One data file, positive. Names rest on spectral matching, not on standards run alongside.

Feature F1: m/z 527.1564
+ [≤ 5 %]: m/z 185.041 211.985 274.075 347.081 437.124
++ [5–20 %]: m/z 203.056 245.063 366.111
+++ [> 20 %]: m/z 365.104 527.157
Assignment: Likely formula C18H32O16 ([M+Na]+, ion C18H32NaO16+). (p = 1.00). RT 1.2 min.
Peak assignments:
  527.157 = C18H32NaO16+ precursor
  437.124 = C15H26NaO13+ (loss of C3H6O3)
  365.104 = C12H22NaO11+ (loss of C6H10O5)
  347.081 = C10H19O13+ (loss of C8H13NaO3)
  245.063 = C8H14NaO7+
  203.056 = C8H11O6+
  185.041 = C6H10NaO5+
Structure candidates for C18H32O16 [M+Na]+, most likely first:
  Melezitose, OCC1OC(OC2C(O)C(CO)OC2(CO)OC2OC(CO)C(O)C(O)C2O)C(O)C(O)C1O 20%
  GlyTouCan:G30220AI, OCC1OC(CO)(OCC2OC(CO)(OCC3OC(O)(CO)C(O)C3O)C(O)C2O)C(O)C1O 10%
  OCC1OC(CO)(OCC2(OCC3OC(O)(CO)C(O)C3O)OC(CO)C(O)C2O)C(O)C1O 4%
  OCC1OC(O)(COC2(COC3(CO)OC(CO)C(O)C3O)OC(CO)C(O)C2O)C(O)C1O 4%
  not listed 62%

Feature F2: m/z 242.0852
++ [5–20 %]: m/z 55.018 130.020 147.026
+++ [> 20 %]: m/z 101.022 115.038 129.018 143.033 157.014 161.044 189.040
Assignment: Likely formula C7H12O8 ([M+NH4]+, ion C7H16NO8+). (p = 0.94). RT 1.3 min.
Peak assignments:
  189.040 = C7H9O6+ (loss of 2 H2O + NH3)
  161.044 = C6H9O5+ (loss of CH7NO3)
  157.014 = C6H5O5+ (loss of CH11NO3)
  143.033 = C6H7O4+ (loss of CH9NO4)
  129.018 = C5H5O4+ (loss of C2H11NO4)
  115.038 = C5H7O3+ (loss of C2H9NO5)
  101.022 = C4H5O3+ (loss of C3H11NO5)
  55.018 = C3H3O+ (loss of C4H13NO7)

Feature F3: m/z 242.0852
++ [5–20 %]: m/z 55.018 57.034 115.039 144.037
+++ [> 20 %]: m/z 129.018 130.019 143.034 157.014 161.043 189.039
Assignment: Likely formula C7H12O8 ([M+NH4]+, ion C7H16NO8+). (p = 0.95). RT 1.5 min.
Peak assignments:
  189.039 = C7H9O6+ (loss of 2 H2O + NH3)
  161.043 = C6H9O5+ (loss of CH7NO3)
  157.014 = C6H5O5+ (loss of CH11NO3)
  143.034 = C6H7O4+ (loss of CH9NO4)
  129.018 = C5H5O4+ (loss of C2H11NO4)
  115.039 = C5H7O3+ (loss of C2H9NO5)
  57.034 = C3H5O+ (loss of C4H11NO7)
  55.018 = C3H3O+ (loss of C4H13NO7)

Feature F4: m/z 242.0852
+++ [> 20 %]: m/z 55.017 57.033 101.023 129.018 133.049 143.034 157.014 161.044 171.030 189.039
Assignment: Likely formula C7H12O8 ([M+NH4]+, ion C7H16NO8+). (p = 0.94). RT 1.5 min.
Peak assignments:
  189.039 = C7H9O6+ (loss of 2 H2O + NH3)
  171.030 = C7H7O5+ (loss of H9NO3)
  161.044 = C6H9O5+ (loss of CH7NO3)
  143.034 = C6H7O4+ (loss of CH9NO4)
  133.049 = C5H9O4+ (loss of C2H7NO4)
  129.018 = C5H5O4+ (loss of C2H11NO4)
  101.023 = C4H5O3+ (loss of C3H11NO5)
  57.033 = C3H5O+ (loss of C4H11NO7)
  55.017 = C3H3O+ (loss of C4H13NO7)

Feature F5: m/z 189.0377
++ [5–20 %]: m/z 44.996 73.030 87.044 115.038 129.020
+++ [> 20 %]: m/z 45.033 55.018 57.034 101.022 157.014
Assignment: Likely formula C7H8O6 ([M+H]+, ion C7H9O6+). (p = 0.92). RT 1.5 min.
Peak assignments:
  157.014 = C6H5O5+ (loss of CH4O)
  115.038 = C5H7O3+ (loss of C2H2O3)
  101.022 = C4H5O3+ (loss of C3H4O3)
  87.044 = C4H7O2+ (loss of C3H2O4)
  57.034 = C3H5O+ (loss of C4H4O5)
  55.018 = C3H3O+ (loss of C4H6O5)
  45.033 = C2H5O+ (loss of C5H4O5)
  44.996 = CHO2+ (loss of C6H8O4)
Structure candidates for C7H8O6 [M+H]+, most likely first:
  5-(1-hydroxy-2-methoxyethyl)oxolane-2,3,4-trione, COCC(O)C1OC(=O)C(=O)C1=O 5%
  COC1=C(O)C(=O)OC1C(=O)CO (in silico) 4%
  COC(=O)C1OC(=O)C(O)=C1OC (in silico) 4%
  not listed 87%

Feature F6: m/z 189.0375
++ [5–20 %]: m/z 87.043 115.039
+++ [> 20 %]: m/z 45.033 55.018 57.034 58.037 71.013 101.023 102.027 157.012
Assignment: Likely formula C7H8O6 ([M+H]+, ion C7H9O6+). (p = 0.91). RT 1.5 min.
Peak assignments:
  157.012 = C6H5O5+ (loss of CH4O)
  115.039 = C5H7O3+ (loss of C2H2O3)
  101.023 = C4H5O3+ (loss of C3H4O3)
  87.043 = C4H7O2+ (loss of C3H2O4)
  71.013 = C3H3O2+ (loss of C4H6O4)
  57.034 = C3H5O+ (loss of C4H4O5)
  55.018 = C3H3O+ (loss of C4H6O5)
  45.033 = C2H5O+ (loss of C5H4O5)
Structure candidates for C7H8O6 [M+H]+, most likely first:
  5-(1-hydroxy-2-methoxyethyl)oxolane-2,3,4-trione, COCC(O)C1OC(=O)C(=O)C1=O 5%
  COC1=C(O)C(=O)OC1C(=O)CO (in silico) 4%
  COC(=O)C1OC(=O)C(O)=C1OC (in silico) 4%
  not listed 87%

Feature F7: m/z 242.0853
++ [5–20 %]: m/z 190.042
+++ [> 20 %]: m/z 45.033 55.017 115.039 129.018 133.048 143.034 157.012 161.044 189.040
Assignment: Likely formula C7H12O8 ([M+NH4]+, ion C7H16NO8+). (p = 0.97). RT 1.7 min.
Peak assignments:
  189.040 = C7H9O6+ (loss of 2 H2O + NH3)
  161.044 = C6H9O5+ (loss of CH7NO3)
  157.012 = C6H5O5+ (loss of CH11NO3)
  143.034 = C6H7O4+ (loss of CH9NO4)
  133.048 = C5H9O4+ (loss of C2H7NO4)
  129.018 = C5H5O4+ (loss of C2H11NO4)
  115.039 = C5H7O3+ (loss of C2H9NO5)
  55.017 = C3H3O+ (loss of C4H13NO7)
  45.033 = C2H5O+ (loss of C5H11NO7)

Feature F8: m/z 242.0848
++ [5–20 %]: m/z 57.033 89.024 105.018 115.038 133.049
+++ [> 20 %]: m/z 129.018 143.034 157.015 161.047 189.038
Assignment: Likely formula C7H12O8 ([M+NH4]+, ion C7H16NO8+). (p = 0.96). RT 1.7 min.
Peak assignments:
  189.038 = C7H9O6+ (loss of 2 H2O + NH3)
  143.034 = C6H7O4+ (loss of CH9NO4)
  133.049 = C5H9O4+ (loss of C2H7NO4)
  129.018 = C5H5O4+ (loss of C2H11NO4)
  115.038 = C5H7O3+ (loss of C2H9NO5)
  105.018 = C3H5O4+ (loss of C4H11NO4)
  57.033 = C3H5O+ (loss of C4H11NO7)

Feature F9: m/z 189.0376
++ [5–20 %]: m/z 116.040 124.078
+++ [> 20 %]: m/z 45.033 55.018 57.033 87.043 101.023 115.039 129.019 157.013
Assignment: Likely formula C7H8O6 ([M+H]+, ion C7H9O6+). (p = 0.92). RT 2.0 min.
Peak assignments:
  157.013 = C6H5O5+ (loss of CH4O)
  115.039 = C5H7O3+ (loss of C2H2O3)
  101.023 = C4H5O3+ (loss of C3H4O3)
  87.043 = C4H7O2+ (loss of C3H2O4)
  57.033 = C3H5O+ (loss of C4H4O5)
  55.018 = C3H3O+ (loss of C4H6O5)
  45.033 = C2H5O+ (loss of C5H4O5)
Structure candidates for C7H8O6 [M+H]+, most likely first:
  5-(1-hydroxy-2-methoxyethyl)oxolane-2,3,4-trione, COCC(O)C1OC(=O)C(=O)C1=O 5%
  COC1=C(O)C(=O)OC1C(=O)CO (in silico) 4%
  COC(=O)C1OC(=O)C(O)=C1OC (in silico) 4%
  not listed 87%

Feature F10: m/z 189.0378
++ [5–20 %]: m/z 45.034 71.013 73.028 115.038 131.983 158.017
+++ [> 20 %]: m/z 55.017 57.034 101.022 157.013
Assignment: Likely formula C7H8O6 ([M+H]+, ion C7H9O6+). (p = 0.90). RT 2.0 min.
Peak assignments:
  157.013 = C6H5O5+ (loss of CH4O)
  115.038 = C5H7O3+ (loss of C2H2O3)
  101.022 = C4H5O3+ (loss of C3H4O3)
  73.028 = C3H5O2+ (loss of C4H4O4)
  71.013 = C3H3O2+ (loss of C4H6O4)
  57.034 = C3H5O+ (loss of C4H4O5)
  55.017 = C3H3O+ (loss of C4H6O5)
  45.034 = C2H5O+ (loss of C5H4O5)
Structure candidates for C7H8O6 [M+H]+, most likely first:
  5-(1-hydroxy-2-methoxyethyl)oxolane-2,3,4-trione, COCC(O)C1OC(=O)C(=O)C1=O 5%
  COC1=C(O)C(=O)OC1C(=O)CO (in silico) 4%
  COC(=O)C1OC(=O)C(O)=C1OC (in silico) 4%
  not listed 87%

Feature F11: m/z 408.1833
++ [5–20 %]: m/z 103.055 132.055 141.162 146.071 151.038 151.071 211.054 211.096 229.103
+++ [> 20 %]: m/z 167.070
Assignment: Likely formula C17H26O10 ([M+NH4]+, ion C17H30NO10+). (p = 0.95). RT 4.2 min.
Peak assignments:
  211.096 = C11H15O4+ (loss of C6H15NO6)
  167.070 = C9H11O3+
  151.038 = C8H7O3+
  103.055 = C8H7+
Structure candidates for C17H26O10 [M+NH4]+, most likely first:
  COc1cc(CC(O)CO)cc(OC)c1OC1OC(CO)C(O)C(O)C1O 52%
  Todatriol glucoside, COc1cc(CC(O)COC2OC(CO)C(O)C(O)C2O)cc(O)c1OC 10%
  COc1cc(CC(O)COC2OC(CO)C(O)C(O)C2O)cc(OC)c1O 6%
  not listed 32%

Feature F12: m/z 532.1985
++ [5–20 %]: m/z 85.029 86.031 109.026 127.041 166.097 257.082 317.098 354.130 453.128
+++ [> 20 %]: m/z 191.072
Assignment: Composition C23H34NO13+; not identified further. Likely class: Organooxygen compounds. (p = 0.95). RT 4.2 min.
Peak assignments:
  257.082 = C15H13O4+
  191.072 = C14H9N+•
  85.029 = C4H5O2+

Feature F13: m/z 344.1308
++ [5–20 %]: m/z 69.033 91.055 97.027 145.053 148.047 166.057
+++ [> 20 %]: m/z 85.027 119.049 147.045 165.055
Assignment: Likely formula C15H18O8 ([M+NH4]+, ion C15H22NO8+). (p = 0.96). RT 4.8 min.
Peak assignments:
  165.055 = C9H9O3+ (loss of C6H13NO5)
  147.045 = C9H7O2+ (loss of C6H15NO6)
  119.049 = C8H7O+
  97.027 = C5H5O2+
  91.055 = C7H7+
  85.027 = C4H5O2+
  69.033 = C4H5O+
Structure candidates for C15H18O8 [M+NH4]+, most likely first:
  Coumaroyl Hexoside, O=C(C=Cc1ccc(O)cc1)OC1OC(CO)C(O)C(O)C1O 5%
  O=C(O)C=Cc1ccccc1OC1OC(CO)C(O)C(O)C1O 4%
  O=C(C=Cc1ccccc1O)OC1OC(CO)C(O)C(O)C1O 4%
  not listed 87%

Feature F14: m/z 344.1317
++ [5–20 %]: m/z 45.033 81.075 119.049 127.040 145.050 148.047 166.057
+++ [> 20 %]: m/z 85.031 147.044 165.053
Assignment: Likely formula C15H18O8 ([M+NH4]+, ion C15H22NO8+). (p = 0.96). RT 4.8 min.
Peak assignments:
  165.053 = C9H9O3+ (loss of C6H13NO5)
  147.044 = C9H7O2+ (loss of C6H15NO6)
  145.050 = C6H9O4+ (loss of C9H13NO4)
  119.049 = C8H7O+
  45.033 = C2H5O+
Structure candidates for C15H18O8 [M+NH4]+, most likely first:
  Coumaroyl Hexoside, O=C(C=Cc1ccc(O)cc1)OC1OC(CO)C(O)C(O)C1O 5%
  O=C(O)C=Cc1ccccc1OC1OC(CO)C(O)C(O)C1O 4%
  O=C(C=Cc1ccccc1O)OC1OC(CO)C(O)C(O)C1O 4%
  not listed 87%

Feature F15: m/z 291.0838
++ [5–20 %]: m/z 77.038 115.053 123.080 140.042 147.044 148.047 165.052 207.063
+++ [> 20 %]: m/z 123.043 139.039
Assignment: Tentative: epicatechin (C15H14O6, [M+H]+), Oc1cc(O)c2c(c1)OC(c1ccc(O)c(O)c1)C(O)C2, or a close isomer. Could also be 3`,4,4`,5,7-Pentahydroxyflavan (Oc1cc(O)c2c(c1)OC(c1ccc(O)c(O)c1)CC2O). Compound class: Phenylpropanoids and polyketides / Flavonoids. RT 5.4 min.
Peak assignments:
  207.063 = C11H11O4+ (loss of C4H4O2)
  147.044 = C9H7O2+ (loss of C6H8O4)
  139.039 = C7H7O3+ (loss of C8H8O3)
  123.043 = C7H7O2+ (loss of C8H8O4)
  115.053 = C9H7+ (loss of C6H8O6)

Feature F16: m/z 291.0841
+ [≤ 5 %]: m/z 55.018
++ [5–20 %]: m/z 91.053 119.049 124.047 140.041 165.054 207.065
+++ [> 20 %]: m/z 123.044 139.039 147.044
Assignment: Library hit: epicatechin; C15H14O6; [M+H]+; Oc1cc(O)c2c(c1)OC(c1ccc(O)c(O)c1)C(O)C2. The isomer 3`,4,4`,5,7-Pentahydroxyflavan (Oc1cc(O)c2c(c1)OC(c1ccc(O)c(O)c1)CC2O) fits about as well. (Phenylpropanoids and polyketides > Flavonoids). RT 5.4 min.
Peak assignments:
  207.065 = C11H11O4+ (loss of C4H4O2)
  165.054 = C9H9O3+ (loss of C6H6O3)
  147.044 = C9H7O2+ (loss of C6H8O4)
  139.039 = C7H7O3+ (loss of C8H8O3)
  123.044 = C7H7O2+ (loss of C8H8O4)
  119.049 = C8H7O+ (loss of C7H8O5)
  91.053 = C7H7+

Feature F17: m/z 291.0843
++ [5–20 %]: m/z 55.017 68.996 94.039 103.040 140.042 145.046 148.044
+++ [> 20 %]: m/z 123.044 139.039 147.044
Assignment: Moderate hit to epicatechin, Oc1cc(O)c2c(c1)OC(c1ccc(O)c(O)c1)C(O)C2; C15H14O6 as [M+H]+. The formula is firmer than the structure. Alternative with the same formula: 3`,4,4`,5,7-Pentahydroxyflavan (Oc1cc(O)c2c(c1)OC(c1ccc(O)c(O)c1)CC2O). Belongs to Phenylpropanoids and polyketides / Flavonoids. RT 5.9 min.
Peak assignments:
  147.044 = C9H7O2+ (loss of C6H8O4)
  139.039 = C7H7O3+ (loss of C8H8O3)
  123.044 = C7H7O2+ (loss of C8H8O4)

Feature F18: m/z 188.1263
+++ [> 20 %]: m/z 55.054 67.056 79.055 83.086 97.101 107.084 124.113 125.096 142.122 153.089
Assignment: Likely formula C9H17NO3 ([M+H]+, ion C9H18NO3+). (p = 0.88). RT 6.2 min.
Peak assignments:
  142.122 = C8H16NO+ (loss of CH2O2)
  125.096 = C8H13O+ (loss of CH5NO2)
  124.113 = C8H14N+ (loss of CH2O2 + H2O)
  107.084 = C8H11+ (loss of CH7NO3)
  97.101 = C7H13+ (loss of C2H5NO3)
  83.086 = C6H11+ (loss of C3H7NO3)
  79.055 = C6H7+ (loss of C3H11NO3)
  55.054 = C4H7+ (loss of C5H11NO3)

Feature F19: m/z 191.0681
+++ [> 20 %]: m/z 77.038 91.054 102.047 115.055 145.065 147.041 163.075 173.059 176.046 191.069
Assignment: Composition C11H11O3+; not identified further. (p = 1.00). RT 6.2 min.
Peak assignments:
  191.069 = C11H11O3+ precursor
  176.046 = C10H8O3+•
  173.059 = C11H9O2+ (loss of H2O)
  163.075 = C10H11O2+ (loss of CO)
  145.065 = C10H9O+ (loss of CH2O2)
  115.055 = C9H7+ (loss of C2H4O3)
  102.047 = C8H6+•
  91.054 = C7H7+ (loss of C4H4O3)
  77.038 = C6H5+ (loss of C5H6O3)

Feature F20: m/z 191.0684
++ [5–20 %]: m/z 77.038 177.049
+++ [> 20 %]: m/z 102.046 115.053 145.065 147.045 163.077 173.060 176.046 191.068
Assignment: Composition C11H11O3+; not identified further. (p = 1.00). RT 6.2 min.
Peak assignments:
  191.068 = C11H11O3+ precursor
  176.046 = C10H8O3+•
  173.060 = C11H9O2+ (loss of H2O)
  147.045 = C9H7O2+ (loss of C2H4O)
  145.065 = C10H9O+ (loss of CH2O2)
  115.053 = C9H7+ (loss of C2H4O3)
  102.046 = C8H6+•
  77.038 = C6H5+ (loss of C5H6O3)

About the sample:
Source: Nepenthes x ventrata
Instrument: Bruker Daltonics maXis series
Study design: Leaf blades and pitcher tissue of the carnivorous hybrid Nepenthes x ventrata were compared by untargeted LC-MS metabolomics. Pitchers were either fed Drosophila melanogaster for 72 h or left unfed, and polar and non-polar extracts were analysed.
This injection: treatment: untreated (no prey); method: diluted 1:10 injection, positive mode; material: leaf blade; extract: polar (methanol buffer); time: 72 h
Dataset: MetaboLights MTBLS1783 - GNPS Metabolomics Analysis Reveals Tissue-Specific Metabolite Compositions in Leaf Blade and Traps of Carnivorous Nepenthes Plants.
